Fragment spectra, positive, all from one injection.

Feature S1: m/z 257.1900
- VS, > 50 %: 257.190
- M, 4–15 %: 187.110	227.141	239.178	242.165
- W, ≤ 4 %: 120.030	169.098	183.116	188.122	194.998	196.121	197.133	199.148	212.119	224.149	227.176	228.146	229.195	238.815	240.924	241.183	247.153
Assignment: Ion formula C18H25O+; adduct and structure open. Retention time: 6.0 min.
Peaks:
- 257.190 C18H25O+ precursor
- 239.178 C18H23+
- 229.195 C17H25+
- 227.141 C16H19O+
- 199.148 C15H19+
- 197.133 C15H17+
- 183.116 C14H15+

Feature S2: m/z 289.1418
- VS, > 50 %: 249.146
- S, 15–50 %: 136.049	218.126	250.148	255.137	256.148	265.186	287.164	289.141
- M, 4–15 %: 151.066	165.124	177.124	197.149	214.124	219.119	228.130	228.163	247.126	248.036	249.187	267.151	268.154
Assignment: Not annotated. Retention time: 6.2 min.

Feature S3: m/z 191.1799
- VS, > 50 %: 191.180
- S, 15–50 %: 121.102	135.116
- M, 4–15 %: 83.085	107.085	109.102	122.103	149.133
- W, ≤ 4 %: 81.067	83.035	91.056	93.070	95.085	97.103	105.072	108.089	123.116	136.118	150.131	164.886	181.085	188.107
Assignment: Ion formula C14H23+; adduct and structure open. Retention time: 6.2 min.
Peaks:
- 191.180 C14H23+ precursor
- 149.133 C11H17+
- 135.116 C10H15+
- 123.116 C9H15+
- 121.102 C9H13+
- 109.102 C8H13+
- 107.085 C8H11+
- 95.085 C7H11+
- 93.070 C7H9+
- 83.085 C6H11+

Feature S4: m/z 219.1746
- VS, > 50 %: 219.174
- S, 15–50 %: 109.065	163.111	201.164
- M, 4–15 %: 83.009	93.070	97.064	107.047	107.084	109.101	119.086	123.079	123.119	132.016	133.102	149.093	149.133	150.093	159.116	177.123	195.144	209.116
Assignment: Ion formula C15H23O+; adduct and structure open. Retention time: 6.2 min.
Peaks:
- 219.174 C15H23O+ precursor
- 201.164 C15H21+
- 163.111 C11H15O+
- 159.116 C12H15+
- 149.133 C11H17+
- 133.102 C10H13+
- 119.086 C9H11+
- 109.101 C8H13+
- 109.065 C7H9O+
- 97.064 C6H9O+
- 93.070 C7H9+

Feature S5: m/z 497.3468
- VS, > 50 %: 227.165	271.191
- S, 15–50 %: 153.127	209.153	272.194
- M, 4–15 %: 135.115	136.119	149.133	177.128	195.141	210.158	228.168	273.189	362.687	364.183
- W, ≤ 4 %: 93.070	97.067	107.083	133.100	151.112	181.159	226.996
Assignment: Unassigned. Retention time: 6.4 min.

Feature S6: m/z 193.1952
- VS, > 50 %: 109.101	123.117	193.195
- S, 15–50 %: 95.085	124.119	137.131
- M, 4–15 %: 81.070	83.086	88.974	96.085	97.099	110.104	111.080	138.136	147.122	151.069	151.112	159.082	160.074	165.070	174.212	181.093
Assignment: Ion formula C14H25+; adduct and structure open. Retention time: 6.4 min.
Peaks:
- 193.195 C14H25+ precursor
- 137.131 C10H17+
- 123.117 C9H15+
- 109.101 C8H13+
- 95.085 C7H11+
- 83.086 C6H11+
- 81.070 C6H9+

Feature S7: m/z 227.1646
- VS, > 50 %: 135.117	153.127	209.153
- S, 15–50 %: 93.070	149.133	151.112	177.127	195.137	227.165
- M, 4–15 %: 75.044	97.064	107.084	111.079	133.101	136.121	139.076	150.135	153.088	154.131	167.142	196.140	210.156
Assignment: Ion formula C13H23O3+; adduct and structure open. Retention time: 6.5 min.
Peaks:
- 227.165 C13H23O3+ precursor
- 209.153 C13H21O2+
- 195.137 C12H19O2+
- 177.127 C12H17O+
- 167.142 C11H19O+
- 153.127 C10H17O+
- 151.112 C10H15O+
- 149.133 C11H17+
- 139.076 C8H11O2+
- 135.117 C10H15+
- 133.101 C10H13+
- 111.079 C7H11O+
- 107.084 C8H11+
- 97.064 C6H9O+
- 93.070 C7H9+
- 75.044 C3H7O2+

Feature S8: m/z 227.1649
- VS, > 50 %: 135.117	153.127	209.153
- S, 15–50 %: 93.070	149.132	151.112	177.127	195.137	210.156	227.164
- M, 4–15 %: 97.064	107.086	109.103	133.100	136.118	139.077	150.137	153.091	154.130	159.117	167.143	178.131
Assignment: Ion formula C13H23O3+; adduct and structure open. Retention time: 6.5 min.
Peaks:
- 227.164 C13H23O3+ precursor
- 209.153 C13H21O2+
- 195.137 C12H19O2+
- 177.127 C12H17O+
- 167.143 C11H19O+
- 159.117 C12H15+
- 153.127 C10H17O+
- 153.091 C9H13O2+
- 151.112 C10H15O+
- 149.132 C11H17+
- 139.077 C8H11O2+
- 135.117 C10H15+
- 133.100 C10H13+
- 107.086 C8H11+
- 97.064 C6H9O+
- 93.070 C7H9+

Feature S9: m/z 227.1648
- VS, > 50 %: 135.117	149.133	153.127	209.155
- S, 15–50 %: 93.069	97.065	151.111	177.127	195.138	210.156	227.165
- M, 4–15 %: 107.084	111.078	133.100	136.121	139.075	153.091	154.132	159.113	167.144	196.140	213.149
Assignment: Ion formula C13H23O3+; adduct and structure open. Retention time: 6.5 min.
Peaks:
- 227.165 C13H23O3+ precursor
- 213.149 C12H21O3+
- 209.155 C13H21O2+
- 195.138 C12H19O2+
- 177.127 C12H17O+
- 167.144 C11H19O+
- 153.127 C10H17O+
- 153.091 C9H13O2+
- 151.111 C10H15O+
- 149.133 C11H17+
- 139.075 C8H11O2+
- 135.117 C10H15+
- 133.100 C10H13+
- 107.084 C8H11+
- 97.065 C6H9O+
- 93.069 C7H9+

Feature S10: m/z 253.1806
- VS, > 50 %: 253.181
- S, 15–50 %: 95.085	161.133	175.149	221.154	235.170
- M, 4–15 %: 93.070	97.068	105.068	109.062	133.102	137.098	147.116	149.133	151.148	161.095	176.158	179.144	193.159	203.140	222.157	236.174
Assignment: Ion formula C15H25O3+; adduct and structure open. Retention time: 6.6 min.
Peaks:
- 253.181 C15H25O3+ precursor
- 235.170 C15H23O2+
- 221.154 C14H21O2+
- 193.159 C13H21O+
- 179.144 C12H19O+
- 175.149 C13H19+
- 161.133 C12H17+
- 151.148 C11H19+
- 149.133 C11H17+
- 147.116 C11H15+
- 133.102 C10H13+
- 95.085 C7H11+
- 93.070 C7H9+

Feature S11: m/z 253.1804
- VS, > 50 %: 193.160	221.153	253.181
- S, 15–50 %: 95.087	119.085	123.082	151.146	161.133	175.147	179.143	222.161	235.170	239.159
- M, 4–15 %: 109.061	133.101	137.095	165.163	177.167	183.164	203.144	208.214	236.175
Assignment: Ion formula C15H25O3+; adduct and structure open. Retention time: 6.7 min.
Peaks:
- 253.181 C15H25O3+ precursor
- 235.170 C15H23O2+
- 221.153 C14H21O2+
- 203.144 C14H19O+
- 193.160 C13H21O+
- 179.143 C12H19O+
- 175.147 C13H19+
- 165.163 C12H21+
- 161.133 C12H17+
- 137.095 C9H13O+
- 133.101 C10H13+
- 119.085 C9H11+
- 95.087 C7H11+

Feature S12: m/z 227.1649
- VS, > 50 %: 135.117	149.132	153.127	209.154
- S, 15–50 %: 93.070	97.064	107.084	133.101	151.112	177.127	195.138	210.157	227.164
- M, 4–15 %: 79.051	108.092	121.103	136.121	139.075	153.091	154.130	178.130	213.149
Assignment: Ion formula C13H23O3+; adduct and structure open. Retention time: 7.0 min.
Peaks:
- 227.164 C13H23O3+ precursor
- 213.149 C12H21O3+
- 209.154 C13H21O2+
- 195.138 C12H19O2+
- 177.127 C12H17O+
- 153.127 C10H17O+
- 153.091 C9H13O2+
- 151.112 C10H15O+
- 149.132 C11H17+
- 139.075 C8H11O2+
- 135.117 C10H15+
- 133.101 C10H13+
- 97.064 C6H9O+
- 93.070 C7H9+

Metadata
Organism listed for the study: Homo sapiens
Acquired on: maXis
Method: UPLC-Q-TOF maXis positive mode
Material: personal beauty product
Title: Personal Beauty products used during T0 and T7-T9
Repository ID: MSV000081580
